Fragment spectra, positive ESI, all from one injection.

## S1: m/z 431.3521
71.0852:9[C5H11+] 151.0753:28[C9H11O2+] 165.0547:16[C9H9O3+] 165.0910:10[C10H13O2+] 167.0703:100[C9H11O3+] 179.0704:8[C10H11O3+] 189.0916:8[C12H13O2+] 193.0860:16[C11H13O3+] 207.1017:17[C12H15O3+] 221.1169:10[C13H17O3+]
Call: Composition C28H47O3+; not identified further. (p = 0.99). Retention time: 23.4 min.

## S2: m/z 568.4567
76.0391:100[C2H6NO2+] 81.0701:15[C6H9+] 83.0855:23[C6H11+] 97.1012:23[C7H13+] 107.0858:14[C8H11+] 121.1013:37[C9H13+] 135.1167:49[C10H15+] 149.1329:15[C11H17+] 219.2105:22[C16H27+] 237.2220:20[C16H29O+]
Call: C33H62NO6+; most likely C33H61NO6 as [M+H]+. No structure assigned. (p = 0.94). Retention time: 22.8 min.

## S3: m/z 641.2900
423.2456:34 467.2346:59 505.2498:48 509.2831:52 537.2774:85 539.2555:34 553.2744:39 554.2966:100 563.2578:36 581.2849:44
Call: No confident match or formula. Retention time: 21.5 min.

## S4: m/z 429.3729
71.0854:5[C5H11+] 149.0962:10[C10H13O+] 163.1119:17[C11H15O+] 165.0912:100[C10H13O2+] 175.1119:6[C12H15O+] 177.0912:15[C11H13O2+] 191.1068:16[C12H15O2+] 201.1275:5[C14H17O+] 205.1225:18[C13H17O2+] 219.1379:10[C14H19O2+]
Call: Composition C29H49O2+; not identified further. (p = 0.99). Retention time: 23.2 min.
Structure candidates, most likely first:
Cc1c(C)c2c(c(C)c1O)C=CC(C)(CCCC(C)CCCC(C)CCCC(C)C)O2 as [M+H]+, p=0.12
Tocopherylquinone, CC1=C(C)C(=O)C(CCC(C)(O)CCCC(C)CCCC(C)CCCC(C)C)=C(C)C1=O as [M+H-H2O]+, p=0.09
Cc1c(C)c2c(c(C)c1O)CCC(C)(CCCC(C)CCCC(C)CCCC(C)(C)O)O2 as [M+H-H2O]+, p=0.04
13-hydroxy-alpha-tocopherol, Cc1c(C)c2c(c(C)c1O)CCC(C)(CCCC(C)CCCC(C)CCCC(C)CO)O2 as [M+H-H2O]+, p=0.03
none of these, p=0.72

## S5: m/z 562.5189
266.2840:21[C18H36N+] 278.2840:100[C19H36N+] 296.2947:12[C19H38NO+]
Call: C36H68NO3+; most likely C36H67NO3 as [M+H]+. No structure assigned. Likely class: Fatty Acyls. (p = 0.96). Retention time: 23.8 min.

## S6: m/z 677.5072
128.0316:46[C3H7NNaO3+] 348.2505:40[C19H35NNaO3+] 349.2540:8 417.2719:17[C22H38N2NaO4+] 435.2824:100[C22H40N2NaO5+] 436.2856:25 590.4017:7[C32H57NNaO7+] 590.4957:51 591.4992:21 659.5244:7
Call: C37H70N2NaO7+; most likely C37H70N2O7 as [M+Na]+. No structure assigned. (p = 0.97). Retention time: 23.7 min.
Structure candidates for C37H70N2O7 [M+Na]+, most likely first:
CC(C)CCCCCCCCCCCC(=O)OC(CCCCCCCCCCCC(C)C)CC(=O)NCC(=O)NC(CO)C(=O)O, p=0.49
NAGlySer 15:0/17:0, CCCCCCCCCCCCCCC(=O)OC(CCCCCCCC)CCCCCCCC(=O)NCC(=O)NC(CO)C(=O)O, p=0.06
CCCC(C)CCCCCCCCCC(CC(=O)NCC(=O)NC(CO)C(=O)O)OC(=O)CCCCCCCCCCCC(C)C, p=0.05
none of these, p=0.40

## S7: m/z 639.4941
116.0340:9[C4H6NO3+] 145.0606:100[C5H9N2O3+] 237.2207:8[C16H29O+] 266.2477:4[C17H32NO+] 310.2375:11[C18H32NO3+] 381.2745:12[C21H37N2O4+] 399.2847:5[C21H39N2O5+]
Call: C36H67N2O7+; most likely C36H66N2O7 as [M+H]+. No structure assigned. (p = 0.99). Retention time: 22.7 min.
Structure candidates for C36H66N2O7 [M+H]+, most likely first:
CC(C)CCCCCCCC=CCCC(=O)OC(CCCCCCCCCCC(C)C)CC(=O)NCC(=O)NC(CO)C(=O)O, p=0.50
CCCCCC=CCCCCCCCC(=O)OC(CCCCCCCC)CCCCCCC(=O)NCC(=O)NC(CO)C(=O)O, p=0.14
none of these, p=0.36

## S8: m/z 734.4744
67.0541:15[C5H7+] 79.0541:12[C6H7+] 81.0696:21[C6H9+] 91.0540:17[C7H7+] 93.0697:17[C7H9+] 95.0853:32[C7H11+] 119.0855:13[C9H11+] 131.0855:12[C10H11+] 184.0733:100[C5H15NO4P+] 185.0768:17
Call: Composition C41H69NO8P+; not identified further. (p = 0.99). Retention time: 21.8 min.

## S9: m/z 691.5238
431.2870:8[C23H40N2NaO4+] 449.2982:100[C23H42N2NaO5+] 450.3014:12
Call: C38H72N2NaO7+; most likely C38H72N2O7 as [M+Na]+. No structure assigned. (p = 0.92). Retention time: 24.2 min.
Structure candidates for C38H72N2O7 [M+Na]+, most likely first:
CC(C)CCCCCCCCCCCC(=O)OC(CCCCCCCCCCCC(C)C)CC(=O)NCCC(=O)NC(CO)C(=O)O, p=0.10
COC(=O)C(CO)NC(=O)CNC(=O)CC(CCCCCCCCCCCC(C)C)OC(=O)CCCCCCCCCCCC(C)C (in silico), p=0.10
CC(C)CCCCCCCCCCCC(=O)OC(CCCCCCCCCCCC(C)C)CC(=O)NCC(=O)NC(C(=O)O)C(C)O, p=0.04
CC(C)CCCCCCCCCCCCC(CC(=O)NCC(=O)NC(CO)C(=O)O)OC(=O)CCCCCCCCCCCC(C)C (in silico), p=0.03
none of these, p=0.73

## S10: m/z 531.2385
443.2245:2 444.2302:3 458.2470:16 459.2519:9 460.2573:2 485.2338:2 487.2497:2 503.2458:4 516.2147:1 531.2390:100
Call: Not annotated. Retention time: 21.8 min.

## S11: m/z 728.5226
86.0962:15[C5H12N+] 124.9996:12[C2H6O4P+] 184.0733:100[C5H15NO4P+]
Call: Level 3: PC 32:3 | C40H74NO8P | [M+H]+. Retention time: 23.5 min.

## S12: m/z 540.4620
76.0391:100[C2H6NO2+] 83.0853:19[C6H11+] 95.0852:18[C7H11+] 97.1009:18[C7H13+] 109.1010:27[C8H13+] 121.1011:24[C9H13+] 135.1168:30[C10H15+] 149.1324:34[C11H17+] 205.1947:27[C15H25+] 298.2375:37[C17H32NO3+]
Call: Composition C32H62NO5+; not identified further. (p = 1.00). Retention time: 23.4 min.

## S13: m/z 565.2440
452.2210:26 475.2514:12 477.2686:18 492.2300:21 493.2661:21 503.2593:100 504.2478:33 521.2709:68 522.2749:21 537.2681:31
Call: Not annotated. Retention time: 21.5 min.

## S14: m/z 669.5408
120.0652:9[C4H10NO3+] 130.0496:9[C5H8NO3+] 159.0763:100[C6H11N2O3+] 326.2685:16[C19H36NO3+] 409.3055:15[C23H41N2O4+] 427.3171:7[C23H43N2O5+]
Call: C38H73N2O7+; most likely C38H72N2O7 as [M+H]+. No structure assigned. (p = 0.99). Retention time: 24.2 min.
Structure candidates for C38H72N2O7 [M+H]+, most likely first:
CC(C)CCCCCCCCCCCC(=O)OC(CCCCCCCCCCCC(C)C)CC(=O)NCC(=O)NC(C(=O)O)C(C)O, p=0.30
none of these, p=0.70

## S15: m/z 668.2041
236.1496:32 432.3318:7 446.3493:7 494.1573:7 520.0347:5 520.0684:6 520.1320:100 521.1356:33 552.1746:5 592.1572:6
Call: No annotation. Retention time: 22.1 min.

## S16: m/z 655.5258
116.0341:10[C4H6NO3+] 145.0609:100[C5H9N2O3+] 280.2641:6[C18H34NO+] 312.2535:12[C18H34NO3+] 395.2906:15[C22H39N2O4+] 413.3011:6[C22H41N2O5+]
Call: C37H71N2O7+; most likely C37H70N2O7 as [M+H]+. No structure assigned. (p = 1.00). Retention time: 23.7 min.
Structure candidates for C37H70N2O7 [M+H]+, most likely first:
CC(C)CCCCCCCCCCCC(=O)OC(CCCCCCCCCCCC(C)C)CC(=O)NCC(=O)NC(CO)C(=O)O, p=0.49
NAGlySer 15:0/17:0, CCCCCCCCCCCCCCC(=O)OC(CCCCCCCC)CCCCCCCC(=O)NCC(=O)NC(CO)C(=O)O, p=0.08
none of these, p=0.43

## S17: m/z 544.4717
81.0697:48[C6H9+] 95.0853:52[C7H11+] 105.0697:32[C8H9+] 109.1010:32[C8H13+] 133.1011:39[C10H13+] 145.1013:40[C11H13+] 159.1168:31[C12H15+] 252.2322:93[C16H30NO+] 257.2264:100[C19H29+] 274.2529:45[C19H32N+]
Call: Composition C35H62NO3+; not identified further. (p = 0.97). Retention time: 22.8 min.

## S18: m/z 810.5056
79.0541:57[C6H7+] 91.0539:100[C7H7+] 93.0697:66[C7H9+] 105.0695:51[C8H9+] 107.0852:39[C8H11+] 117.0697:56[C9H9+] 119.0853:52[C9H11+] 131.0853:80[C10H11+] 145.1012:41[C11H13+] 184.0731:85[C5H15NO4P+]
Call: Composition C47H73NO8P+; not identified further. (p = 0.97). Retention time: 22.0 min.

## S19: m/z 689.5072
431.2877:6[C23H40N2NaO4+] 449.2210:5 449.2458:5 449.2985:100[C23H42N2NaO5+] 450.3017:22
Call: C38H70N2NaO7+; most likely C38H70N2O7 as [M+Na]+. No structure assigned. (p = 0.96). Retention time: 23.4 min.
Structure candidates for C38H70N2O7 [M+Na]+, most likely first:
COC(=O)C(CO)NC(=O)CNC(=O)CC(CCCCCCCCCCCC(C)C)OC(=O)CCC=CCCCCCCCC(C)C, p=0.30
CCCCCC=CCCCCCCCC(=O)OC(CCCCCCCCC)CCCCCCCC(=O)NCC(=O)NC(CO)C(=O)O, p=0.12
CC(C)CCCCCCCC=CCCC(=O)OC(CCCCCCCCCCCC(C)C)CC(=O)NCCC(=O)NC(CO)C(=O)O (in silico), p=0.04
none of these, p=0.54

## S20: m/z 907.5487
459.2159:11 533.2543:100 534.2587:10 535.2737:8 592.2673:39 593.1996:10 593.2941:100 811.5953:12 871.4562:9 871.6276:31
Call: Unknown. Retention time: 22.4 min.

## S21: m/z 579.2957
407.2226:10 421.2386:22[C28H29N4+] 422.2461:22 450.2775:6 476.2184:8 477.2281:13[C30H29N4O2+] 504.2511:9 508.2833:9[C34H38NO3+] 564.2016:8 564.2727:100[C34H36N4O4+•]
Call: C35H39N4O4+; most likely C35H38N4O4 as [M+H]+. No structure assigned. (p = 0.94). Retention time: 22.5 min.
Structure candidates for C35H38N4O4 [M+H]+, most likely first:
CCC1=C(C)C2=NC1=CC1=C(C)C3=C(O)CC(=C4NC(=C(C)C5=NC(=C2)C(C(C)=O)=C5C)C(C)C4CCC(=O)OC)C3=N1, p=0.13
CCC(O)=C1C2=NC(=C1C)C=C1NC(=C3CC(=O)C4=C(C)C(=CC5=NC(=C2)C(C)=C5CC)N=C34)C(CCC(=O)OC)C1C, p=0.06
none of these, p=0.81

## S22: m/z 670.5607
144.1018:14[C7H14NO2+] 236.1491:100[C10H22NO5+] 237.1525:9 428.3367:21[C24H46NO5+] 442.3522:12[C25H48NO5+] 446.3473:70[C24H48NO6+] 447.3506:16 460.3629:32[C25H50NO6+] 461.3667:8 670.5609:5[precursor]
Call: Lipid: DGTS 29:0 (C39H75NO7, [M+H]+). Retention time: 22.8 min.

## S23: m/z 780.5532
86.0963:13[C5H12N+] 124.9998:12[C2H6O4P+] 184.0734:100[C5H15NO4P+]
Call: [M+H]+ of PC 36:5, C44H78NO8P (rule-based lipid annotation). Retention time: 24.2 min.

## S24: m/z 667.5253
120.0653:7[C4H10NO3+] 130.0499:10[C5H8NO3+] 159.0764:100[C6H11N2O3+] 324.2532:14[C19H34NO3+] 409.3061:12[C23H41N2O4+] 427.3162:5[C23H43N2O5+]
Call: C38H71N2O7+; most likely C38H70N2O7 as [M+H]+. No structure assigned. (p = 0.99). Retention time: 23.4 min.
Structure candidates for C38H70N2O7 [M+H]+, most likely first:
COC(=O)C(CO)NC(=O)CNC(=O)CC(CCCCCCCCCCCC(C)C)OC(=O)CCC=CCCCCCCCC(C)C, p=0.30
CC(C)CCCCCCCC=CCCC(=O)OC(CCCCCCCCCCCC(C)C)CC(=O)NCC(=O)NC(C(=O)O)C(C)O (in silico), p=0.04
none of these, p=0.66

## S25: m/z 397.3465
95.0852:11[C7H11+] 97.0646:80[C6H9O+] 97.1012:8[C7H13+] 109.0647:100[C7H9O+] 109.1008:9[C8H13+] 121.1010:7[C9H13+] 123.0802:11[C8H11O+] 123.1169:7[C9H15+] 147.1171:7[C11H15+] 397.3485:15[precursor]
Call: C28H45O+; most likely C28H44O as [M+H]+. No structure assigned. Likely class: Steroids and steroid derivatives. (p = 0.95). Retention time: 23.4 min.
Structure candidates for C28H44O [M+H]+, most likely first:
Ergosta-4,24(28)-dien-3-one, C=C(CCC(C)C1CCC2C3CCC4=CC(=O)CCC4(C)C3CCC12C)C(C)C, p=0.30
CCC(C=CCC1CCC2C3CCC4=CC(=O)CCC4(C)C3CCC12C)C(C)C, p=0.04
none of these, p=0.66

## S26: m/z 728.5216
69.0700:6[C5H9+] 82.0786:7 86.0961:19[C5H12N+] 121.0776:6 124.9998:7[C2H6O4P+] 157.0908:6 184.0734:100[C5H15NO4P+] 247.9009:6 550.4750:6 661.3482:6
Call: PC 32:3, C40H74NO8P, [M+H]+; phosphatidylcholine by its class-specific fragments. Retention time: 22.6 min.

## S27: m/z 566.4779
76.0392:100[C2H6NO2+] 81.0698:22[C6H9+] 95.0855:28[C7H11+] 97.1012:27[C7H13+] 109.1012:19[C8H13+] 121.1012:33[C9H13+] 135.1170:35[C10H15+] 149.1326:20[C11H17+] 233.2262:30[C17H29+] 326.2694:29[C19H36NO3+]
Call: Composition C34H64NO5+; not identified further. (p = 1.00). Retention time: 23.6 min.

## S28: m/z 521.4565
69.0697:40[C5H9+] 71.0854:42[C5H11+] 81.0697:68[C6H9+] 83.0853:45[C6H11+] 85.1010:35[C6H13+] 95.0854:100[C7H11+] 97.1010:38[C7H13+] 109.1011:53[C8H13+] 121.1011:44[C9H13+] 135.1169:33[C10H15+]
Call: Composition C33H61O4+; not identified further. Likely class: Glycerolipids. (p = 0.99). Retention time: 23.1 min.

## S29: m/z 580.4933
83.0853:7[C6H11+] 90.0548:100[C3H8NO2+] 95.0853:7[C7H11+] 97.1010:7[C7H13+] 121.1012:11[C9H13+] 135.1168:9[C10H15+] 149.1324:6[C11H17+] 233.2263:7[C17H29+] 280.2632:9[C18H34NO+] 340.2845:13[C20H38NO3+]
Call: Composition C35H66NO5+; not identified further. Likely class: Carboxylic acids and derivatives. (p = 1.00). Retention time: 24.3 min.

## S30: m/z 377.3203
69.0698:87[C5H9+] 81.0698:24[C6H9+] 83.0854:34[C6H11+] 183.1170:17[C14H15+] 225.1636:15[C17H21+] 251.1796:43[C19H23+] 252.1875:35[C19H24+•] 253.1949:19[C19H25+] 293.2264:34[C22H29+] 377.3208:100[precursor]
Call: Composition C28H41+; not identified further. (p = 1.00). Retention time: 23.1 min.

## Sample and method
Source given for the study: environmental samples
Acquired on: Q Exactive
Preparation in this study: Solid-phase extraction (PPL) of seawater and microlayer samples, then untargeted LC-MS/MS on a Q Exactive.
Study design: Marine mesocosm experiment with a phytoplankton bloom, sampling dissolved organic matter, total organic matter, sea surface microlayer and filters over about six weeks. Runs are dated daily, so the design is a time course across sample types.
Extract: solid-phase extraction (PPL)
Setting: seaspray mesocosm
Material: total organic matter
Data set: Environmental MEtabolomics from SEASCAPE Ocean Seaspray Mesocosm Experiment 2019
